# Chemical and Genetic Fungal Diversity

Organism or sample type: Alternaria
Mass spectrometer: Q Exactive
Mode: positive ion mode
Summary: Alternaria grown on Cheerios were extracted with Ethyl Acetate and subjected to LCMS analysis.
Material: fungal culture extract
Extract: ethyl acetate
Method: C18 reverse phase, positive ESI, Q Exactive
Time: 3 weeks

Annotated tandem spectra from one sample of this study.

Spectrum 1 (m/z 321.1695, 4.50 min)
121.1012 <259> C9H13+, 123.0440 <373> C7H7O2+ (loss of C11H18O3), 145.1012 <206> C11H13+ (loss of C7H12O5), 163.1117 <726> C11H15O+ (loss of C7H10O4), 181.1223 <440> C11H17O2+ (loss of C7H8O3), 257.1537 <256> C17H21O2+ (loss of CH2O2 + H2O), 267.1381 <425> C18H19O2+ (loss of 3 H2O), 285.1485 <568> C18H21O3+ (loss of 2 H2O), 303.1590 <688> C18H23O4+ (loss of H2O), 321.1694 <1000> C18H25O5+ (precursor)
Best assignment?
Likely formula C18H24O5 ([M+H]+, ion C18H25O5+). Estimated probability 0.97.
Structure candidates for C18H24O5 [M+H]+, most likely first: CC12CCC3C(CCC4(O)C(O)C(=O)C=CC34O)C1CCC2=O 4%; Tricycloalternarene L, CC(CCC(=O)O)C1=CCC2(C)OC3=C(CC12)C(=O)CCC3O 3%; Tricycloalternarene a, CC(CCC(=O)O)C1=CCC2(C)OC3=C(CC12)C(=O)C(O)CC3 3%; none of these 90%

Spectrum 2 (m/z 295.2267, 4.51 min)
67.0544 <319> C5H7+, 71.0856 <284> C5H11+, 81.0700 <354> C6H9+, 93.0699 <289> C7H9+, 95.0856 <318> C7H11+, 99.0805 <323> C6H11O+ (loss of C12H20O2), 107.0856 <288> C8H11+ (loss of C10H20O3), 109.1012 <309> C8H13+ (loss of C10H18O3), 151.1118 <392> C10H15O+ (loss of C8H16O2), 277.2162 <1000> C18H29O2+ (loss of H2O)
Annotation?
Composition C18H31O3+; not identified further. Class: Fatty Acyls. Estimated probability 1.00.

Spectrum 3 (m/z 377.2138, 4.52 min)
163.0726 <408> C6H7N6+, 177.0883 <999> C7H9N6+, 178.0925 <41>, 207.0989 <1000> C8H11N6O+ (loss of C6H18O5), 208.1022 <56>, 239.1252 <128>, 253.1407 <53>, 269.1357 <187>, 283.1513 <273> C11H19N6O3+ (loss of C3H10O3), 301.1618 <58> C11H21N6O4+ (loss of C3H8O2)
Best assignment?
Level 2: C14H28N6O6 | [M+H]+ | COCN(CO)c1nc(N(COC)COC)nc(N(COC)COC)n1

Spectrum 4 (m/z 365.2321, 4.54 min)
109.1012 <244> C8H13+, 119.0856 <223> C9H11+, 121.1013 <295> C9H13+, 123.0441 <351> C7H7O2+, 141.0547 <272> C7H9O3+, 147.1169 <224> C11H15+, 189.1639 <560> C14H21+ (loss of C7H12O5), 311.2006 <271> C21H27O2+ (loss of 3 H2O), 329.2111 <1000> C21H29O3+ (loss of 2 H2O), 347.2214 <679> C21H31O4+ (loss of H2O)
What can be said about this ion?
Composition C21H33O5+; not identified further. Estimated probability 1.00.

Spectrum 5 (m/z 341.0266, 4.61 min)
309.0005 <1000>, 310.0040 <91>, 327.0110 <110> C14H8NaO8+ (loss of CH2), 341.0266 <352> C15H10NaO8+ (precursor)
What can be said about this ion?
Likely formula C15H10O8 ([M+Na]+, ion C15H10NaO8+). Estimated probability 0.99.
Structure candidates for C15H10O8 [M+Na]+, most likely first: Lateropyrone, COC(=O)c1oc(=O)c2c(O)c3c(=O)cc(C)oc3cc2c1O 24%; 4-O-Carbomethoxylamellicolic anhydride, COC(=O)c1c(O)c2c3c(c(O)cc(O)c3c1C)C(=O)OC2=O 15%; none of these 61%

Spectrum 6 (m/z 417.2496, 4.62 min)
58.0654 <280> C3H8N+, 115.0866 <175> C5H11N2O+, 134.0965 <1000> C9H12N+, 135.0999 <58>, 143.0815 <579> C6H11N2O2+, 219.1129 <144> C12H15N2O2+ (loss of C10H18N2O2), 238.1550 <186> C12H20N3O2+ (loss of C10H13NO2), 256.1652 <58> C12H22N3O3+ (loss of C10H11NO), 304.1655 <282> C16H22N3O3+ (loss of C6H11NO), 417.2493 <127> C22H33N4O4+ (precursor)
Best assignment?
Likely formula C22H32N4O4 ([M+H]+, ion C22H33N4O4+). Class: Carboxylic acids and derivatives. Estimated probability 1.00.
Structure candidates for C22H32N4O4 [M+H]+, most likely first: CC(C)CC1N=C(O)C(C)N(C)C(=O)CN=C(O)C(Cc2ccccc2)N(C)C1=O 14%; CC(C)CC1NC(=O)C(Cc2ccccc2)N(C)C(=O)CNC(=O)C(C)N(C)C1=O (in silico) 3%; none of these 83%

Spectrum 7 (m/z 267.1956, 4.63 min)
71.0856 <338>, 93.0699 <135> C7H9+ (loss of C9H18O3), 99.0805 <417> C6H11O+ (loss of C10H16O2), 117.0699 <234> C9H9+ (loss of C7H18O3), 133.1013 <276> C10H13+ (loss of C6H14O3), 135.0805 <269> C9H11O+ (loss of C7H16O2), 189.1639 <226>, 203.1796 <193> C15H23+ (loss of CH2O2 + H2O), 231.1744 <590> C16H23O+ (loss of 2 H2O), 249.1850 <1000> C16H25O2+ (loss of H2O)
What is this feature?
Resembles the [M+H]+ spectrum of FA 18:2;O (m/z 297.2424); the precursor differs by -C2H6. So [M+H]+ of C16H26O3. The scaffold is a hypothesis.

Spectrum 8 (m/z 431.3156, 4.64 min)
121.1012 <96> C9H13+, 147.1169 <83> C11H15+, 157.1012 <132> C12H13+, 159.1169 <82> C12H15+, 253.1951 <490> C19H25+ (loss of C8H18O4), 271.2058 <1000> C19H27O+ (loss of C8H16O3), 272.2092 <128>, 355.2631 <105>, 413.3049 <402>, 431.3153 <184> C27H43O4+ (precursor)
What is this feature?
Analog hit: diosgenin | CC1CCC2(OC1)OC1CC3C4CC=C5CC(O)CCC5(C)C4CCC3(C)C1C2C | [M+H]+ | delta +15.9949 | +O. That gives C27H42O4 ([M+H]+). Treat the relationship as a lead only.

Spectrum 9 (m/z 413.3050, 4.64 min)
109.1012 <53> C8H13+, 147.1169 <87> C11H15+, 157.1013 <86> C12H13+, 159.1169 <75> C12H15+, 253.1952 <1000> C19H25+ (loss of C8H16O3), 254.1986 <124>, 271.2058 <217> C19H27O+ (loss of C8H14O2), 337.2526 <54>, 395.2943 <261> C27H39O2+ (loss of H2O), 413.3047 <205> C27H41O3+ (precursor)
Which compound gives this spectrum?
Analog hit: diosgenin | CC1CCC2(OC1)OC1CC3C4CC=C5CC(O)CCC5(C)C4CCC3(C)C1C2C | [M+H-H2O]+ | delta +15.9949 | +O. That gives C27H41O3+. The formula is firmer than the structure. Possibly an in-source product of 8.

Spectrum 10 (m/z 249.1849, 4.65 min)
71.0856 <267> C5H11+ (loss of C11H14O2), 99.0805 <342> C6H11O+ (loss of C10H14O), 117.0699 <236> C9H9+ (loss of C7H16O2), 119.0856 <152> C9H11+ (loss of C7H14O2), 133.1012 <291> C10H13+ (loss of C6H12O2), 135.0805 <246> C9H11O+ (loss of C7H14O), 189.1638 <445> C14H21+ (loss of C2H4O2), 203.1795 <173> C15H23+ (loss of CH2O2), 231.1744 <560> C16H23O+ (loss of H2O), 249.1850 <1000> C16H25O2+ (precursor)
Identity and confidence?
Composition C16H25O2+; not identified further. Estimated probability 1.00. May be an in-source fragment of 7.

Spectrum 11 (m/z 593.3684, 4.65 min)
85.0284 <262> C4H5O2+, 109.1012 <112> C8H13+, 121.1012 <106> C9H13+, 147.1168 <145> C11H15+, 157.1012 <308> C12H13+, 159.1168 <120> C12H15+, 253.1951 <1000> C19H25+, 271.2057 <390> C19H27O+, 433.2582 <255> C25H37O6+ (loss of C8H16O3), 575.3577 <301> C33H51O8+ (loss of H2O)
What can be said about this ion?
Composition C33H53O9+; not identified further. Class: Steroids and steroid derivatives. Estimated probability 1.00.

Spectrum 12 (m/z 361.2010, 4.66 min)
95.0492 <377> C6H7O+, 95.0855 <329> C7H11+, 123.0441 <815> C7H7O2+, 177.0884 <423>, 203.1432 <460> C14H19O+ (loss of C7H10O4), 297.1848 <448> C20H25O2+ (loss of CH2O2 + H2O), 315.1956 <390> C20H27O3+ (loss of CH2O2), 325.1798 <634> C21H25O3+ (loss of 2 H2O), 343.1903 <1000> C21H27O4+ (loss of H2O), 361.2012 <459> C21H29O5+ (precursor)
What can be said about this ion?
Composition C21H29O5+; not identified further. Class: Prenol lipids. Estimated probability 1.00.

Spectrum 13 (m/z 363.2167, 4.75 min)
81.0699 <365> C6H9+, 95.0855 <352> C7H11+, 107.0855 <396> C8H11+, 123.0441 <804> C7H7O2+, 205.1588 <439> C14H21O+ (loss of C7H10O4), 223.1692 <685> C14H23O2+ (loss of C7H8O3), 309.1848 <389> C21H25O2+ (loss of 3 H2O), 327.1954 <646> C21H27O3+ (loss of 2 H2O), 345.2059 <840> C21H29O4+ (loss of H2O), 363.2171 <1000> C21H31O5+ (precursor)
Best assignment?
Composition C21H31O5+; not identified further. Estimated probability 1.00.

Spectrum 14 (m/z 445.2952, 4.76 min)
267.1744 <233> C19H23O+ (loss of C8H18O4), 285.1852 <279> C19H25O2+ (loss of C8H16O3), 313.2165 <196> C21H29O2+ (loss of C6H12O3), 390.0716 <168>, 391.2626 <185> C27H35O2+ (loss of 3 H2O), 409.2728 <1000> C27H37O3+ (loss of 2 H2O), 410.2770 <179>, 427.1385 <144>, 427.2831 <545> C27H39O4+ (loss of H2O), 445.2957 <771> C27H41O5+ (precursor)
Best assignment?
Composition C27H41O5+; not identified further. Estimated probability 1.00.

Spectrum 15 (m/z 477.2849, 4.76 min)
133.1012 <422> C10H13+, 209.1324 <157> C16H17+, 251.1431 <124> C18H19O+, 271.1694 <79> C18H23O2+, 281.1535 <182>, 299.1640 <84> C19H23O3+ (loss of C8H18O4), 317.1745 <1000> C19H25O4+ (loss of C8H16O3), 318.1779 <115>, 459.2737 <161> C27H39O6+ (loss of H2O), 477.2850 <87> C27H41O7+ (precursor)
Best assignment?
Composition C27H41O7+; not identified further. Estimated probability 0.95.

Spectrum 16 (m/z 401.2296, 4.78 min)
177.0522 <51> C8H10NaO3+, 247.1669 <680> C14H24NaO2+ (loss of C8H10O3), 248.1702 <71>, 401.2297 <1000> C22H34NaO5+ (precursor)
What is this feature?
Likely formula C22H34O5 ([M+Na]+, ion C22H34NaO5+). Class: Prenol lipids. Estimated probability 1.00.
Structure candidates for C22H34O5 [M+Na]+, most likely first: Tricycloalternarene 7b, COC1CCC2=C(CC3C(C(C)CCC(O)C(C)(C)O)=CCC3(C)O2)C1=O 9%; Tricycloalternarene 7a, COC1CCC(=O)C2=C1OC1(C)CC=C(C(C)CCC(O)C(C)(C)O)C1C2 7%; none of these 84%

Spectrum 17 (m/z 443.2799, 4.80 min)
67.0544 <163> C5H7+, 85.0648 <569> C5H9O+, 113.0597 <301> C6H9O2+, 191.1068 <136> C12H15O2+, 210.1402 <130> C16H18+•, 223.1482 <280> C17H19+, 265.1588 <328> C19H21O+ (loss of C8H18O4), 283.1694 <1000> C19H23O2+ (loss of C8H16O3), 425.2664 <188>, 443.2774 <209> C27H39O5+ (precursor)
Identity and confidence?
Composition C27H39O5+; not identified further. Class: Steroids and steroid derivatives. Estimated probability 1.00.

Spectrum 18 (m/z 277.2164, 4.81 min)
67.0544 <192> C5H7+, 81.0700 <233> C6H9+ (loss of C12H20O2), 93.0700 <268> C7H9+ (loss of C11H20O2), 95.0856 <241> C7H11+ (loss of C11H18O2), 107.0856 <197> C8H11+ (loss of C10H18O2), 109.1013 <244> C8H13+ (loss of C10H16O2), 121.1013 <239> C9H13+ (loss of C9H16O2), 135.1170 <187> C10H15+ (loss of C8H14O2), 231.0654 <163>, 277.2164 <1000> C18H29O2+ (precursor)
What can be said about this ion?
Composition C18H29O2+; not identified further. Class: Fatty Acyls. Estimated probability 1.00.

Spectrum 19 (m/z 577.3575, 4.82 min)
100.1122 <98> C6H14N+, 251.1368 <96> C11H20N2NaO3+, 252.1206 <154> C11H19NNaO4+, 365.2046 <866> C17H30N2NaO5+, 376.2206 <144> C18H31N3NaO4+, 430.3039 <179> C23H41N3NaO3+ (loss of C5H9NO4), 474.2938 <1000> C24H41N3NaO5+ (loss of C4H9NO2), 475.2971 <133>, 492.3046 <227> C24H43N3NaO6+ (loss of C4H7NO), 577.3572 <464> C28H50N4NaO7+ (precursor)
Identity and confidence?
Likely formula C28H50N4O7 ([M+Na]+, ion C28H50N4NaO7+). Estimated probability 0.94.

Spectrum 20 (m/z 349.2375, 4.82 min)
81.0700 <437> C6H9+, 95.0856 <292> C7H11+, 109.1012 <299> C8H13+, 123.0441 <386> C7H7O2+, 141.0547 <259> C7H9O3+, 209.1902 <285> C14H25O+ (loss of C7H8O3), 221.1171 <464> C13H17O3+ (loss of C8H16O), 313.2163 <298> C21H29O2+ (loss of 2 H2O), 331.2268 <358> C21H31O3+ (loss of H2O), 349.2374 <1000> C21H33O4+ (precursor)
What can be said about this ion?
Composition C21H33O4+; not identified further. Class: Prenol lipids. Estimated probability 1.00.

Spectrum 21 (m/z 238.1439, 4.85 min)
125.0234 <37>, 125.0597 <30>, 139.0390 <30>, 142.0499 <39>, 153.0910 <92> C9H13O2+ (loss of C4H7NO), 178.1227 <190> C11H16NO+ (loss of C2H4O2), 181.0859 <57> C10H13O3+ (loss of C3H7N), 197.0812 <41>, 198.1125 <1000> C10H16NO3+ (loss of C3H4), 238.1437 <207> C13H20NO3+ (precursor)
What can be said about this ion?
Composition C13H20NO3+; not identified further. Estimated probability 1.00.

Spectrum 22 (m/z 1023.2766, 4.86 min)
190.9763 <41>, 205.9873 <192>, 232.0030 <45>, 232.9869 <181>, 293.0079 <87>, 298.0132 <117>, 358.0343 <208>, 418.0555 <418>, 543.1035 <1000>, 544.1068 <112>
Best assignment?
Unassigned.

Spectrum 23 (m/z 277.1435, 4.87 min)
69.0700 <215> C5H9+, 131.0856 <218> C10H11+ (loss of C6H10O4), 161.0598 <430> C10H9O2+ (loss of C6H12O2), 163.0754 <203> C10H11O2+ (loss of C6H10O2), 171.1169 <292> C13H15+ (loss of C3H6O4), 175.0754 <266> C11H11O2+ (loss of C5H10O2), 231.1381 <212> C15H19O2+ (loss of CH2O2), 245.1173 <247> C15H17O3+ (loss of CH4O), 259.1330 <1000> C16H19O3+ (loss of H2O), 277.1436 <996> C16H21O4+ (precursor)
Which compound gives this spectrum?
Composition C16H21O4+; not identified further. Estimated probability 0.99.

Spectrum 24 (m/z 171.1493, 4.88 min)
72.0445 <302> C3H6NO+ (loss of C6H13N), 83.0856 <98> C6H11+ (loss of C3H8N2O), 84.0444 <65> C4H6NO+ (loss of C5H13N), 89.0710 <608> C3H9N2O+ (loss of C6H10), 129.0702 <80>, 130.0500 <106>, 130.9666 <65>, 143.0857 <129>, 148.9771 <188>, 171.1493 <1000> C9H19N2O+ (precursor)
What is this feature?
Likely formula C9H18N2O ([M+H]+, ion C9H19N2O+). Estimated probability 0.93.

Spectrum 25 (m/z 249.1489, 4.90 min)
59.0494 <377> C3H7O+ (loss of C12H14O2), 137.0962 <249> C9H13O+ (loss of C6H8O2), 147.1169 <253> C11H15+ (loss of C4H6O3), 159.1169 <212> C12H15+ (loss of C3H6O3), 161.1325 <439> C12H17+ (loss of C3H4O3), 185.1326 <323> C14H17+ (loss of CH2O2 + H2O), 203.1432 <729> C14H19O+ (loss of CH2O2), 213.1275 <186> C15H17O+ (loss of 2 H2O), 231.1380 <416> C15H19O2+ (loss of H2O), 249.1484 <1000> C15H21O3+ (precursor)
Which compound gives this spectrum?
Likely formula C15H20O3 ([M+H]+, ion C15H21O3+). Class: Prenol lipids. Estimated probability 0.94.

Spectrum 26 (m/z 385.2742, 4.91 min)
81.0699 <160> C6H9+, 95.0856 <229> C7H11+, 107.0856 <204> C8H11+, 121.1012 <163> C9H13+, 135.1169 <222> C10H15+, 147.1169 <164> C11H15+, 231.1380 <203> C15H19O2+ (loss of C10H18O), 349.2525 <243> C25H33O+ (loss of 2 H2O), 367.2630 <646> C25H35O2+ (loss of H2O), 385.2737 <1000> C25H37O3+ (precursor)
Which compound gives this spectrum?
Composition C25H37O3+; not identified further. Estimated probability 1.00.

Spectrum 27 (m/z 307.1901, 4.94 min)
71.0856 <577> C5H11+, 81.0700 <231> C6H9+, 99.0805 <636> C6H11O+, 109.0649 <844> C7H9O+ (loss of C11H18O3), 137.0599 <1000> C8H9O2+ (loss of C10H18O2), 151.1118 <286> C10H15O+ (loss of C8H12O3), 179.1067 <422> C11H15O2+ (loss of C7H12O2), 191.1068 <301> C12H15O2+ (loss of C6H12O2), 289.1797 <506> C18H25O3+ (loss of H2O), 307.1889 <974> C18H27O4+ (precursor)
Identity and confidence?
Composition C18H27O4+; not identified further. Estimated probability 1.00.

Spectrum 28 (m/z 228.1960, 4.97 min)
67.0544 <270> C5H7+ (loss of C8H19NO2), 69.0700 <218> C5H9+ (loss of C8H17NO2), 81.0700 <408> C6H9+ (loss of C7H17NO2), 83.0856 <493> C6H11+ (loss of C7H15NO2), 95.0856 <1000> C7H11+ (loss of C6H15NO2), 97.1012 <349> C7H13+ (loss of C6H13NO2), 109.1013 <776> C8H13+ (loss of C5H13NO2), 175.1482 <821> C13H19+ (loss of 2 H2O + NH3), 193.1589 <451> C13H21O+ (loss of H2O + NH3), 228.1961 <235> C13H26NO2+ (precursor)
Best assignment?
Composition C13H26NO2+; not identified further. Class: Fatty Acyls. Estimated probability 1.00.

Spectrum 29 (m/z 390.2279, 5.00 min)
71.0857 <257> C5H11+, 114.0914 <303> C6H12NO+, 131.0857 <896> C10H11+, 133.0285 <766> C8H5O2+, 145.1013 <272> C11H13+, 149.0234 <1000> C8H5O3+, 149.0597 <199> C9H9O2+, 160.0969 <198> C7H14NO3+, 161.0598 <310> C10H9O2+, 231.1381 <865> C15H19O2+ (loss of C7H13NO3)
Annotation?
Composition C22H32NO5+; not identified further. Class: Naphthofurans. Estimated probability 1.00.

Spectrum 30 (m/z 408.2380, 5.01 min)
114.0914 <221> C6H12NO+, 131.0857 <629> C10H11+, 133.0285 <549> C8H5O2+, 145.1012 <225> C11H13+, 149.0597 <167> C9H9O2+, 160.0968 <249> C7H14NO3+, 161.0596 <231> C10H9O2+, 231.1381 <1000> C15H19O2+ (loss of C7H15NO4), 363.2509 <365>, 408.2439 <884>
Identity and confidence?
Likely formula C22H33NO6 ([M+H]+, ion C22H34NO6+). Class: Naphthofurans. Estimated probability 0.96.
Structure candidates for C22H33NO6 [M+H]+, most likely first: Berkedrimane B, CC(=O)NC(C(=O)OC1CCC(C)(C)C2CC=C3C(=O)OCC3(O)C12C)C(C)C 45%; Minioluteumide D, CC(=O)NC(C(=O)OC1CCC(C)(C)C2CC(O)C3=C(COC3=O)C12C)C(C)C 8%; none of these 47%
